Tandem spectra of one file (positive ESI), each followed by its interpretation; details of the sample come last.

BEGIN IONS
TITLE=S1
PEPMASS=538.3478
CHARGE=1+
520.339 11 C26H51NO7P+ (H2O lost)
258.110 5 C8H21NO6P+
185.080 7
184.076 100 C12H10NO+
104.111 14
END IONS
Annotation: Likely formula C26H52NO8P ([M+H]+, ion C26H53NO8P+). Class: Glycerophospholipids. Observed at 308 s.

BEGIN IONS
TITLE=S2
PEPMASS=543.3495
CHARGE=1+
317.180 18 C8H25N6O7+
299.171 25
271.174 37 C7H23N6O5+
228.134 43 C8H16N6O2+•
227.176 39 C12H23N2O2+
203.142 21 C12H17N3+•
200.187 14
199.182 100 C11H23N2O+
186.091 23
129.072 15
END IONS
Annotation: Likely formula C25H46N6O7 ([M+H]+, ion C25H47N6O7+). Observed at 188 s.

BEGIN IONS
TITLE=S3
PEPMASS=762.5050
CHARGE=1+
762.515 31 C41H74NNaO8P+ precursor
719.467 23 C39H69NaO8P+ (C2H5N lost)
622.493 27 C35H70NNaO4P+
621.484 56
604.543 16
599.505 26
439.225 23
184.074 16
164.011 100
120.969 50 C2H2O4P+
END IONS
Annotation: Ion formula C41H74NNaO8P+; adduct and structure open. Class: Glycerophospholipids. Observed at 728 s.

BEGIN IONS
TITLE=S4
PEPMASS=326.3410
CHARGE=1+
326.341 100 C21H44NO+ precursor
324.311 4
310.325 4
309.332 4
308.334 4 C21H42N+ (H2O lost)
283.318 5
282.317 22 C19H40N+ (C2H4O lost)
221.073 3
185.132 3
184.071 3
END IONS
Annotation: Ion formula C21H44NO+; adduct and structure open. Observed at 546 s.
Structure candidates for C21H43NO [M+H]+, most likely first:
1-octadecylazetidin-3-ol, CCCCCCCCCCCCCCCCCCN1CC(O)C1: 0.14
none of these: 0.86

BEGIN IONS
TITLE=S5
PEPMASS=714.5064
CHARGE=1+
577.515 22
576.504 16 C36H66NO4+
575.497 97
574.490 40
573.485 100
317.245 11
313.274 16 C19H37O3+
282.279 13 C18H36NO+
261.218 15
239.234 26
END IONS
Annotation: Likely formula C39H72NO8P ([M+H]+, ion C39H73NO8P+). Class: Glycerophospholipids. Observed at 493 s.

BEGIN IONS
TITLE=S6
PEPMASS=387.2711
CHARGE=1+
206.134 11
205.133 100 C10H18N2NaO+
178.122 25
END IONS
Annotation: Ion formula C20H36N4NaO2+; adduct and structure open. Observed at 209 s.

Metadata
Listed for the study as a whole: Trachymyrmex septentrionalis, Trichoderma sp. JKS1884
Instrument: maXis
Sample: time: day 4; material: fungus garden; extract: dichloromethane:methanol 2:1; treatment: Trichoderma sp. JKS1884
Data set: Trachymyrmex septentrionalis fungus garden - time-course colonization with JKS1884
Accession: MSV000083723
